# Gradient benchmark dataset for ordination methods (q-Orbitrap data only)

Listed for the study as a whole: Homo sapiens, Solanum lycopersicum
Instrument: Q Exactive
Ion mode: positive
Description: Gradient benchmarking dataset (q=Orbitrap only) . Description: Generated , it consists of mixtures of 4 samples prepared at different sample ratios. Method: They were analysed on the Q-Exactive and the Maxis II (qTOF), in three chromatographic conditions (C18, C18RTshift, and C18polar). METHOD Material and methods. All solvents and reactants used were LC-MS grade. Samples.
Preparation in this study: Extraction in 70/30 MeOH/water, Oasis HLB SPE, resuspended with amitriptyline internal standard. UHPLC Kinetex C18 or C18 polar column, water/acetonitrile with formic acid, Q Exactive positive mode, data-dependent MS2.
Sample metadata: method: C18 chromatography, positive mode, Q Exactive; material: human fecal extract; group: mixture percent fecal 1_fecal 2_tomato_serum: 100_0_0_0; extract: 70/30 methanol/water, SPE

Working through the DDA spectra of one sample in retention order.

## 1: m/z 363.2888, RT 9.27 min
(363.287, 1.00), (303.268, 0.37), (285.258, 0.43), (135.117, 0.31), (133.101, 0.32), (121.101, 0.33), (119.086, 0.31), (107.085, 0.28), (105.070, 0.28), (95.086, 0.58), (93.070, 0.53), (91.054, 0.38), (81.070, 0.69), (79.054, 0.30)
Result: Ion formula probably C23H39O3+.
Peak assignments: m/z 79.054 C6H7+; m/z 81.070 C6H9+; m/z 91.054 C7H7+; m/z 93.070 C7H9+; m/z 95.086 C7H11+; m/z 105.070 C8H9+; m/z 107.085 C8H11+; m/z 119.086 C9H11+; m/z 285.258 C21H33+ (loss of C2H6O3); m/z 303.268 C21H35O+ (loss of C2H4O2); m/z 363.287 precursor

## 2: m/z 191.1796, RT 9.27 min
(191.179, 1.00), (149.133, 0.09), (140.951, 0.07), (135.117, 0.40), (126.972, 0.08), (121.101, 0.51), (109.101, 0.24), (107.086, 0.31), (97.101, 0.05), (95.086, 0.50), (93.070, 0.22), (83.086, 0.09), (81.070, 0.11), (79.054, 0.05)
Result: Ion formula C14H23+; adduct and structure open.
Peak assignments: m/z 79.054 C6H7+; m/z 81.070 C6H9+; m/z 83.086 C6H11+; m/z 93.070 C7H9+ (loss of C7H14); m/z 95.086 C7H11+ (loss of C7H12); m/z 97.101 C7H13+ (loss of C7H10); m/z 107.086 C8H11+ (loss of C6H12); m/z 109.101 C8H13+ (loss of C6H10); m/z 149.133 C11H17+ (loss of C3H6); m/z 191.179 precursor

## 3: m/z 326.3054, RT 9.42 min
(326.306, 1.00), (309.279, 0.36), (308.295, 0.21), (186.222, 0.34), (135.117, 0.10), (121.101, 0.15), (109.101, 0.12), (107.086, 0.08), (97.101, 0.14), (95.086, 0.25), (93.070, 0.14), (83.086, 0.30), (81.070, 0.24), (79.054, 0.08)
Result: [M+H]+ of NAE 18:1, C20H39NO2.
Peak assignments: m/z 79.054 C6H7+; m/z 81.070 C6H9+; m/z 83.086 C6H11+; m/z 93.070 C7H9+; m/z 95.086 C7H11+; m/z 97.101 C7H13+; m/z 107.086 C8H11+; m/z 109.101 C8H13+; m/z 186.222 C12H28N+; m/z 308.295 C20H38NO+ (loss of H2O); m/z 309.279 C20H37O2+ (loss of NH3); m/z 326.306 precursor

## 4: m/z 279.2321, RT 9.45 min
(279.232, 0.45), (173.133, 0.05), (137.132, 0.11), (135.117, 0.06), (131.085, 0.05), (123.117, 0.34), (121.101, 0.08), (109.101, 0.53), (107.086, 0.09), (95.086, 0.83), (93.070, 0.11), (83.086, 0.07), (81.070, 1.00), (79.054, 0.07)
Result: C18H30O2, seen as [M+H]+: FA 18:3.
Peak assignments: m/z 79.054 C6H7+; m/z 81.070 C6H9+; m/z 83.086 C6H11+; m/z 93.070 C7H9+; m/z 95.086 C7H11+; m/z 107.086 C8H11+; m/z 109.101 C8H13+; m/z 131.085 C10H11+; m/z 137.132 C10H17+; m/z 279.232 precursor

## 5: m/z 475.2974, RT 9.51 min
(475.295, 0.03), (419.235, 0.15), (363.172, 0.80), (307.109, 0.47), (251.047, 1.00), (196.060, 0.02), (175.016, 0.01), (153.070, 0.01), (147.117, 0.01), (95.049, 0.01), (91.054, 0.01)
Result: Ion C28H44O4P+, likely [M+H]+ of C28H43O4P; structure open.
Structure candidates for C28H43O4P [M+H]+, most likely first: bis(2,4-ditert-butylphenyl) hydrogen phosphate, CC(C)(C)c1ccc(OP(=O)(O)Oc2ccc(C(C)(C)C)cc2C(C)(C)C)c(C(C)(C)C)c1 41%; none of these 59%
Peak assignments: m/z 251.047 C12H12O4P+; m/z 307.109 C16H20O4P+; m/z 363.172 C20H28O4P+; m/z 419.235 C24H36O4P+ (loss of C4H8); m/z 475.295 precursor

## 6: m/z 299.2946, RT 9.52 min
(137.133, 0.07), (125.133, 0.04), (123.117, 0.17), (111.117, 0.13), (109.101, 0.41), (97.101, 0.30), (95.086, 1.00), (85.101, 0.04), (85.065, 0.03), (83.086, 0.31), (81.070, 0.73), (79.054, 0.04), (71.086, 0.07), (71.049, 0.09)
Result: Ion C19H39O2+, likely [M+H]+ of C19H38O2; structure open.
Structure candidates for C19H38O2 [M+H]+, most likely first: nonadec-10-ene-1,2-diol, CCCCCCCCC=CCCCCCCCC(O)CO 7%; 10-hydroxynonadecan-2-one, CCCCCCCCCC(O)CCCCCCCC(C)=O 5%; none of these 88%
Peak assignments: m/z 71.049 C4H7O+; m/z 71.086 C5H11+; m/z 79.054 C6H7+; m/z 81.070 C6H9+; m/z 83.086 C6H11+; m/z 85.101 C6H13+; m/z 95.086 C7H11+; m/z 97.101 C7H13+; m/z 109.101 C8H13+; m/z 111.117 C8H15+; m/z 137.133 C10H17+

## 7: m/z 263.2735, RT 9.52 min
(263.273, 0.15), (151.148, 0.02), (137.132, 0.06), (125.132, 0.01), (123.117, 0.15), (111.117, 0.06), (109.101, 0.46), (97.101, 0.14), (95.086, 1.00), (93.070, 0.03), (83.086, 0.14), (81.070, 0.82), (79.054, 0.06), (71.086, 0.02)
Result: Ion formula C19H35+; adduct and structure open.
Peak assignments: m/z 79.054 C6H7+; m/z 81.070 C6H9+; m/z 83.086 C6H11+; m/z 95.086 C7H11+; m/z 97.101 C7H13+; m/z 109.101 C8H13+; m/z 111.117 C8H15+; m/z 137.132 C10H17+; m/z 263.273 precursor

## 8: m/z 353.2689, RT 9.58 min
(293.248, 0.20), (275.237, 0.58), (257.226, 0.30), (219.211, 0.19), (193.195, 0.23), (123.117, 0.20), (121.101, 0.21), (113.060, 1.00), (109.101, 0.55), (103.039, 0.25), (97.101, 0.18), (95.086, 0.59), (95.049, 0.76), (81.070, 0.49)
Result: Ion formula C21H37O4+; adduct and structure open. Possibly formed in the source.
Peak assignments: m/z 81.070 C6H9+; m/z 95.049 C6H7O+; m/z 95.086 C7H11+; m/z 97.101 C7H13+; m/z 103.039 C4H7O3+; m/z 109.101 C8H13+; m/z 113.060 C6H9O2+; m/z 193.195 C14H25+; m/z 219.211 C16H27+; m/z 257.226 C19H29+ (loss of C2H8O4); m/z 275.237 C19H31O+ (loss of C2H6O3); m/z 293.248 C19H33O2+ (loss of C2H4O2)

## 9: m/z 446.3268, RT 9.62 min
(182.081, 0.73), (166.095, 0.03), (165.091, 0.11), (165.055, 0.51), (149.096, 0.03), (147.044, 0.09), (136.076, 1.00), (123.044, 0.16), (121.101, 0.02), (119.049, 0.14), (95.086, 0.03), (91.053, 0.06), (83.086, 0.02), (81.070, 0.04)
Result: Ion formula C27H44NO4+; adduct and structure open.
Peak assignments: m/z 91.053 C7H7+; m/z 119.049 C8H7O+; m/z 123.044 C7H7O2+; m/z 136.076 C8H10NO+; m/z 147.044 C9H7O2+; m/z 165.055 C9H9O3+; m/z 165.091 C10H13O2+; m/z 182.081 C9H12NO3+

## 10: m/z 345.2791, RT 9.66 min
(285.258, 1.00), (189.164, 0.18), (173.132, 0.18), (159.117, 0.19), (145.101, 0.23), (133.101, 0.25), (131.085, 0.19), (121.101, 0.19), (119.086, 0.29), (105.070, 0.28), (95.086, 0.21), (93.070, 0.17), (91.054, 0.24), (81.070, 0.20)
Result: Ion formula C23H37O2+; adduct and structure open.
Peak assignments: m/z 81.070 C6H9+; m/z 91.054 C7H7+; m/z 93.070 C7H9+; m/z 95.086 C7H11+; m/z 105.070 C8H9+; m/z 119.086 C9H11+; m/z 131.085 C10H11+; m/z 145.101 C11H13+; m/z 159.117 C12H15+; m/z 173.132 C13H17+; m/z 189.164 C14H21+; m/z 285.258 C21H33+ (loss of C2H4O2)

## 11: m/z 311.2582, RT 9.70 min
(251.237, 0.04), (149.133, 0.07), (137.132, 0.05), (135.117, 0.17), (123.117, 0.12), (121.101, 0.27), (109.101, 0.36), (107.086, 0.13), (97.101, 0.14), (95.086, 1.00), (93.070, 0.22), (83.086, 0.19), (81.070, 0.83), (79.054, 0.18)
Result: Ion formula C19H35O3+; adduct and structure open.
Peak assignments: m/z 79.054 C6H7+; m/z 81.070 C6H9+; m/z 83.086 C6H11+; m/z 93.070 C7H9+; m/z 95.086 C7H11+; m/z 97.101 C7H13+; m/z 107.086 C8H11+; m/z 109.101 C8H13+; m/z 137.132 C10H17+; m/z 149.133 C11H17+; m/z 251.237 C17H31O+ (loss of C2H4O2)

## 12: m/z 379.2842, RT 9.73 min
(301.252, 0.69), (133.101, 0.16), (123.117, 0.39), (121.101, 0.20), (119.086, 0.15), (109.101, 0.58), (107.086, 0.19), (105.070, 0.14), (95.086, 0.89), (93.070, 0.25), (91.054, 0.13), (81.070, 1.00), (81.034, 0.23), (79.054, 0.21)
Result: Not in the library, but it fragments like MG 18:3 offset by +26.0157 = +C2H2. Formula C23H38O4, [M+H]+. Treat the relationship as a lead only.
Peak assignments: m/z 79.054 C6H7+; m/z 81.070 C6H9+; m/z 91.054 C7H7+; m/z 93.070 C7H9+; m/z 95.086 C7H11+; m/z 105.070 C8H9+; m/z 107.086 C8H11+; m/z 109.101 C8H13+; m/z 119.086 C9H11+

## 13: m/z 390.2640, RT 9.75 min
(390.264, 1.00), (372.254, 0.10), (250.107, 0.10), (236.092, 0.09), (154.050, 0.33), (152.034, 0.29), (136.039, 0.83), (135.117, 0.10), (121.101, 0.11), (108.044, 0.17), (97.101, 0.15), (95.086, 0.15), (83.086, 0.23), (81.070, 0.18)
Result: Ion C23H36NO4+, likely [M+H]+ of C23H35NO4; structure open.
Peak assignments: m/z 81.070 C6H9+; m/z 83.086 C6H11+; m/z 95.086 C7H11+; m/z 97.101 C7H13+; m/z 108.044 C6H6NO+; m/z 136.039 C7H6NO2+; m/z 152.034 C7H6NO3+; m/z 154.050 C7H8NO3+; m/z 236.092 C12H14NO4+; m/z 250.107 C13H16NO4+; m/z 372.254 C23H34NO3+ (loss of H2O); m/z 390.264 precursor

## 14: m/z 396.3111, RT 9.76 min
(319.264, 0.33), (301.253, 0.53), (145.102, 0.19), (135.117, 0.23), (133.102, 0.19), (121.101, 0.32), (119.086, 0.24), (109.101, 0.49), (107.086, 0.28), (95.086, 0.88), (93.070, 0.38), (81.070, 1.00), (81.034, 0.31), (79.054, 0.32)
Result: Ion formula C23H42NO4+; adduct and structure open.
Peak assignments: m/z 79.054 C6H7+; m/z 81.034 C5H5O+; m/z 81.070 C6H9+; m/z 93.070 C7H9+; m/z 95.086 C7H11+; m/z 107.086 C8H11+; m/z 109.101 C8H13+; m/z 119.086 C9H11+; m/z 145.102 C11H13+; m/z 301.253 C21H33O+ (loss of C2H9NO3); m/z 319.264 C21H35O2+ (loss of C2H7NO2)

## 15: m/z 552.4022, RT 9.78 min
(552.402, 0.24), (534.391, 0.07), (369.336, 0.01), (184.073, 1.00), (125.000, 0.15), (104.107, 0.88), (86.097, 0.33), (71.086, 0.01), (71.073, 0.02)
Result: LPC 20:0, C28H58NO7P, [M+H]+; lysophosphatidylcholine by its class-specific fragments. Branching and the place of the chain on the backbone are not determined.
Peak assignments: m/z 86.097 C5H12N+; m/z 104.107 C5H14NO+; m/z 125.000 C2H6O4P+; m/z 184.073 C5H15NO4P+; m/z 534.391 C28H57NO6P+ (loss of H2O); m/z 552.402 precursor

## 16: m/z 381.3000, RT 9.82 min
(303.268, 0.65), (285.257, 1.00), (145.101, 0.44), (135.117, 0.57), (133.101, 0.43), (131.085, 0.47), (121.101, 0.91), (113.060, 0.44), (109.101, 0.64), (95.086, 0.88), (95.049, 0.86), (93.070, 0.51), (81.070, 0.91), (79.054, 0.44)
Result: Ion formula probably C23H41O4+.
Structure candidates for C23H40O4 [M+H]+, most likely first: Persin, CCCCCC=CCC=CCCCCCCCC(=O)CC(O)COC(C)=O 16%; none of these 84%
Peak assignments: m/z 79.054 C6H7+; m/z 81.070 C6H9+; m/z 93.070 C7H9+; m/z 95.049 C6H7O+; m/z 95.086 C7H11+; m/z 109.101 C8H13+; m/z 113.060 C6H9O2+; m/z 131.085 C10H11+; m/z 145.101 C11H13+; m/z 285.257 C21H33+ (loss of C2H8O4); m/z 303.268 C21H35O+ (loss of C2H6O3)

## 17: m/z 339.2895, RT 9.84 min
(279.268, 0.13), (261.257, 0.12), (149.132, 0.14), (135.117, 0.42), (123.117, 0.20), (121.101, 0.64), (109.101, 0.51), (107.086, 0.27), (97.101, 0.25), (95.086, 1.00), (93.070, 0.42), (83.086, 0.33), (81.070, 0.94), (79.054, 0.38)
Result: Ion formula C21H39O3+; adduct and structure open. Class: Glycerolipids.
Peak assignments: m/z 79.054 C6H7+; m/z 81.070 C6H9+; m/z 83.086 C6H11+; m/z 93.070 C7H9+; m/z 95.086 C7H11+; m/z 97.101 C7H13+; m/z 107.086 C8H11+; m/z 109.101 C8H13+; m/z 149.132 C11H17+; m/z 261.257 C19H33+ (loss of C2H6O3); m/z 279.268 C19H35O+ (loss of C2H4O2)

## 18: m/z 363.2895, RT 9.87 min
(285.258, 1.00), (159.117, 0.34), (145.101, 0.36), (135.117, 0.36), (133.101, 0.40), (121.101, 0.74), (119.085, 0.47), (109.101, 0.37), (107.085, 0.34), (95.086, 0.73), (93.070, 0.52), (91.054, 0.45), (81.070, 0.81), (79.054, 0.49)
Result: Ion formula C23H39O3+; adduct and structure open.
Peak assignments: m/z 79.054 C6H7+; m/z 81.070 C6H9+; m/z 91.054 C7H7+; m/z 93.070 C7H9+; m/z 95.086 C7H11+; m/z 107.085 C8H11+; m/z 109.101 C8H13+; m/z 119.085 C9H11+; m/z 145.101 C11H13+; m/z 159.117 C12H15+; m/z 285.258 C21H33+ (loss of C2H6O3)

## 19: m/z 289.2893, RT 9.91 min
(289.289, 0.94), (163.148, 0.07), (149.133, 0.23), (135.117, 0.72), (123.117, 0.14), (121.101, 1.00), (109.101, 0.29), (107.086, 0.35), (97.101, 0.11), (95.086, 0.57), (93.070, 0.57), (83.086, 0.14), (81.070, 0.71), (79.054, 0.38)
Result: Ion formula C21H37+; adduct and structure open.
Peak assignments: m/z 79.054 C6H7+; m/z 81.070 C6H9+; m/z 83.086 C6H11+; m/z 93.070 C7H9+; m/z 95.086 C7H11+; m/z 97.101 C7H13+; m/z 107.086 C8H11+; m/z 109.101 C8H13+; m/z 149.133 C11H17+; m/z 163.148 C12H19+; m/z 289.289 precursor

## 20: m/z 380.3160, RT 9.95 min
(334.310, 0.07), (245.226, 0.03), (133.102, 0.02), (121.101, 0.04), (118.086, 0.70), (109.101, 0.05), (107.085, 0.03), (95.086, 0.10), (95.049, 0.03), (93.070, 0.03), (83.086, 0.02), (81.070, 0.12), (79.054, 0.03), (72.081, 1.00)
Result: Ion C23H42NO3+, likely [M+H]+ of C23H41NO3; structure open.
Peak assignments: m/z 72.081 C4H10N+; m/z 81.070 C6H9+; m/z 95.086 C7H11+; m/z 109.101 C8H13+; m/z 118.086 C5H12NO2+; m/z 334.310 C22H40NO+ (loss of CH2O2)

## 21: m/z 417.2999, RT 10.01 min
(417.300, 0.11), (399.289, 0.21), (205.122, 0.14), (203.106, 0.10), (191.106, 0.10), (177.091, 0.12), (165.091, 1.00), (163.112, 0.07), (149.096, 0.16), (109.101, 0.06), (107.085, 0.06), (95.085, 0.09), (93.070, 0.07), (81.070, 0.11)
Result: Ion formula C26H41O4+; adduct and structure open. Class: Prenol lipids.
Peak assignments: m/z 81.070 C6H9+; m/z 93.070 C7H9+; m/z 95.085 C7H11+; m/z 107.085 C8H11+; m/z 109.101 C8H13+; m/z 149.096 C10H13O+; m/z 163.112 C11H15O+; m/z 165.091 C10H13O2+; m/z 177.091 C11H13O2+; m/z 191.106 C12H15O2+; m/z 203.106 C13H15O2+; m/z 205.122 C13H17O2+; m/z 399.289 C26H39O3+ (loss of H2O); m/z 417.300 precursor

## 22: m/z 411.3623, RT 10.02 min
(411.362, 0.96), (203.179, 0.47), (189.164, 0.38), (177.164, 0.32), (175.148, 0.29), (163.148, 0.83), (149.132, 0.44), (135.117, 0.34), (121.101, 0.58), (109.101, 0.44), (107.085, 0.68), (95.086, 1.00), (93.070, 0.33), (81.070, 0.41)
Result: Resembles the [M+H-H2O]+ spectrum of Katonic acid methyl ester (COC(=O)C1(C)CCC2(C)CCC3(C)C(=CCC4C5(C)CCC(O)C(C)(C)C5CCC43C)C2C1, m/z 453.3727); the precursor differs by -C2H2O. That gives C29H47O+.
Peak assignments: m/z 81.070 C6H9+; m/z 93.070 C7H9+; m/z 95.086 C7H11+; m/z 107.085 C8H11+; m/z 109.101 C8H13+; m/z 149.132 C11H17+; m/z 163.148 C12H19+; m/z 175.148 C13H19+; m/z 177.164 C13H21+; m/z 189.164 C14H21+; m/z 203.179 C15H23+; m/z 411.362 precursor

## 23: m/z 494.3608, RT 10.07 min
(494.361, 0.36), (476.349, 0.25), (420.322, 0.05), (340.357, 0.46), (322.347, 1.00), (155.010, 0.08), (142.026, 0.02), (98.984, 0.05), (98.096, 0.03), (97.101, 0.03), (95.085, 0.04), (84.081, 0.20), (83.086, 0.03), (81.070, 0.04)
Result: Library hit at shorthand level: LPE O-20:1 | C25H52NO6P | [M+H]+.
Peak assignments: m/z 84.081 C5H10N+; m/z 155.010 C3H8O5P+; m/z 322.347 C22H44N+; m/z 340.357 C22H46NO+; m/z 494.361 precursor

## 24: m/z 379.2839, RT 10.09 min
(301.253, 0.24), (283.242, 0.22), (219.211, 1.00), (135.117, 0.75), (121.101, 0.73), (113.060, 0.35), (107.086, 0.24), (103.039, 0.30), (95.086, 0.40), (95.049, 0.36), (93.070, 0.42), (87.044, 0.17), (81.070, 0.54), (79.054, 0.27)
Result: Ion formula C23H39O4+; adduct and structure open.
Peak assignments: m/z 79.054 C6H7+; m/z 81.070 C6H9+; m/z 87.044 C4H7O2+; m/z 93.070 C7H9+; m/z 95.049 C6H7O+; m/z 95.086 C7H11+; m/z 103.039 C4H7O3+; m/z 107.086 C8H11+; m/z 113.060 C6H9O2+; m/z 219.211 C16H27+; m/z 283.242 C21H31+ (loss of C2H8O4); m/z 301.253 C21H33O+ (loss of C2H6O3)

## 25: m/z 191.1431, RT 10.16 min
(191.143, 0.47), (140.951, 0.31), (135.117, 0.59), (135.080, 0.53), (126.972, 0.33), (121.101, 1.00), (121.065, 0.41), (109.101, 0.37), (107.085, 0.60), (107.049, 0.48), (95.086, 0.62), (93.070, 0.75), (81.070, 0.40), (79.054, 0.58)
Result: Ion formula C13H19O+; adduct and structure open.
Peak assignments: m/z 79.054 C6H7+; m/z 81.070 C6H9+; m/z 93.070 C7H9+ (loss of C6H10O); m/z 95.086 C7H11+ (loss of C6H8O); m/z 107.049 C7H7O+ (loss of C6H12); m/z 107.085 C8H11+ (loss of C5H8O); m/z 109.101 C8H13+ (loss of C5H6O); m/z 121.065 C8H9O+ (loss of C5H10); m/z 135.080 C9H11O+ (loss of C4H8); m/z 191.143 precursor

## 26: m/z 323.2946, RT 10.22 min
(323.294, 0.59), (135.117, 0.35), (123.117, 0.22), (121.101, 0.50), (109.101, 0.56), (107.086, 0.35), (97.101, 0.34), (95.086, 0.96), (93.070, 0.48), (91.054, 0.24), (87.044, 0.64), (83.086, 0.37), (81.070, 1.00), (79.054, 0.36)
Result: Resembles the [M+H]+ spectrum of FA 20:2 (m/z 309.2788); the precursor differs by +CH2. Likely C21H38O2, observed as [M+H]+. Suggests one more CH2 (methylated form or homolog). The formula is firmer than the structure.
Peak assignments: m/z 79.054 C6H7+; m/z 81.070 C6H9+; m/z 83.086 C6H11+; m/z 91.054 C7H7+; m/z 93.070 C7H9+; m/z 95.086 C7H11+; m/z 97.101 C7H13+; m/z 107.086 C8H11+; m/z 109.101 C8H13+; m/z 323.294 precursor

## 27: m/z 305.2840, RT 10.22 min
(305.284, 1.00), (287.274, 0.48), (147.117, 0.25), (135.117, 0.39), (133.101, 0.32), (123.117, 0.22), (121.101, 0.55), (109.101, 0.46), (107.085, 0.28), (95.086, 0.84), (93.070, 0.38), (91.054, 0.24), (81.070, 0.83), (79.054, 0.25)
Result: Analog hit: FA 18:2 | [M+H-H2O]+ | delta +42.0470 | +C3H6. That gives C21H37O+. Suggests C3H6 more (longer chain).
Peak assignments: m/z 79.054 C6H7+; m/z 81.070 C6H9+; m/z 91.054 C7H7+; m/z 93.070 C7H9+; m/z 95.086 C7H11+; m/z 107.085 C8H11+; m/z 109.101 C8H13+; m/z 147.117 C11H15+; m/z 287.274 C21H35+ (loss of H2O); m/z 305.284 precursor

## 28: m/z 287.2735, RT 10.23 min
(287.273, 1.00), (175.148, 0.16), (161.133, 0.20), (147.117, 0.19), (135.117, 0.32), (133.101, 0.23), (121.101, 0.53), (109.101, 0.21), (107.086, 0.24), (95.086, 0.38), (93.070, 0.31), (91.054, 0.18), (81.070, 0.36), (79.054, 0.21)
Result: Ion formula C21H35+; adduct and structure open.
Peak assignments: m/z 79.054 C6H7+; m/z 81.070 C6H9+; m/z 91.054 C7H7+; m/z 93.070 C7H9+; m/z 95.086 C7H11+; m/z 107.086 C8H11+; m/z 109.101 C8H13+; m/z 147.117 C11H15+; m/z 161.133 C12H17+; m/z 175.148 C13H19+; m/z 287.273 precursor

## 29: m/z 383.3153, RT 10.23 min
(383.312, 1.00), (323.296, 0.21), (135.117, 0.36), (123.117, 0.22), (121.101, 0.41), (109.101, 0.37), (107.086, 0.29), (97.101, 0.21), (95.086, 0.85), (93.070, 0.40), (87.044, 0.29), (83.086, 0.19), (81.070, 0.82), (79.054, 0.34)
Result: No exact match. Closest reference: Avocadene 2-acetate, C=CCCCCCCCCCCCC(O)CC(CO)OC(C)=O ([M+H]+ 329.2686), shifted by +54.0470 (+C4H6). Likely C23H42O4, observed as [M+H]+. Treat the relationship as a lead only.
Peak assignments: m/z 79.054 C6H7+; m/z 81.070 C6H9+; m/z 83.086 C6H11+; m/z 87.044 C4H7O2+; m/z 93.070 C7H9+; m/z 95.086 C7H11+; m/z 97.101 C7H13+; m/z 107.086 C8H11+; m/z 109.101 C8H13+; m/z 383.312 precursor

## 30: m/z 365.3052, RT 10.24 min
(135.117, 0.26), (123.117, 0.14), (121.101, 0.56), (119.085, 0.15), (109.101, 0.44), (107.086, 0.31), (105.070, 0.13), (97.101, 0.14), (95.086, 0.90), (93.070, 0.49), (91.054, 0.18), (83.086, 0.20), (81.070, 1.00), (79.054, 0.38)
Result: Ion formula C23H41O3+; adduct and structure open.
Peak assignments: m/z 79.054 C6H7+; m/z 81.070 C6H9+; m/z 83.086 C6H11+; m/z 91.054 C7H7+; m/z 93.070 C7H9+; m/z 95.086 C7H11+; m/z 97.101 C7H13+; m/z 105.070 C8H9+; m/z 107.086 C8H11+; m/z 109.101 C8H13+; m/z 119.085 C9H11+

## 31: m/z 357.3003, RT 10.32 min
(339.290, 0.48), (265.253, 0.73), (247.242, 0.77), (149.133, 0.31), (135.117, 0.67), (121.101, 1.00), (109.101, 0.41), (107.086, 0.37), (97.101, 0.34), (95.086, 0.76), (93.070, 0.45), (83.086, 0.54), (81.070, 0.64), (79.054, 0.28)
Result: [M+H]+ of MG 18:1, C21H40O4; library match, given at the level the spectrum supports. The chain is known only by its carbons and double bonds.
Peak assignments: m/z 79.054 C6H7+; m/z 81.070 C6H9+; m/z 83.086 C6H11+; m/z 93.070 C7H9+; m/z 95.086 C7H11+; m/z 97.101 C7H13+; m/z 107.086 C8H11+; m/z 109.101 C8H13+; m/z 149.133 C11H17+; m/z 247.242 C18H31+; m/z 265.253 C18H33O+ (loss of C3H8O3); m/z 339.290 C21H39O3+ (loss of H2O)

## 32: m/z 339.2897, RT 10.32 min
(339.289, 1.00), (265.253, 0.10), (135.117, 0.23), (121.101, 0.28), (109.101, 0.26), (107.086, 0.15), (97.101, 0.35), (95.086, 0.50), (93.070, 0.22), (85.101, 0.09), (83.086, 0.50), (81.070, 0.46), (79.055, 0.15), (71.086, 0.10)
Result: Ion formula C21H39O3+; adduct and structure open. May be an in-source fragment of 31.
Peak assignments: m/z 71.086 C5H11+; m/z 79.055 C6H7+; m/z 81.070 C6H9+; m/z 83.086 C6H11+; m/z 85.101 C6H13+; m/z 93.070 C7H9+; m/z 95.086 C7H11+; m/z 97.101 C7H13+; m/z 107.086 C8H11+; m/z 109.101 C8H13+; m/z 265.253 C18H33O+ (loss of C3H6O2); m/z 339.289 precursor

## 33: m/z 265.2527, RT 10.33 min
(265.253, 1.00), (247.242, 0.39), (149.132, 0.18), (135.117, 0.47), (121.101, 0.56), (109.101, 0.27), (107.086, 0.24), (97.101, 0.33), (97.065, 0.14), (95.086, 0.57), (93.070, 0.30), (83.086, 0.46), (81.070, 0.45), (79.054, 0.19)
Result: Ion formula C18H33O+; adduct and structure open.
Peak assignments: m/z 79.054 C6H7+; m/z 81.070 C6H9+; m/z 83.086 C6H11+; m/z 93.070 C7H9+; m/z 95.086 C7H11+; m/z 97.065 C6H9O+; m/z 97.101 C7H13+; m/z 107.086 C8H11+; m/z 109.101 C8H13+; m/z 149.132 C11H17+; m/z 247.242 C18H31+ (loss of H2O); m/z 265.253 precursor
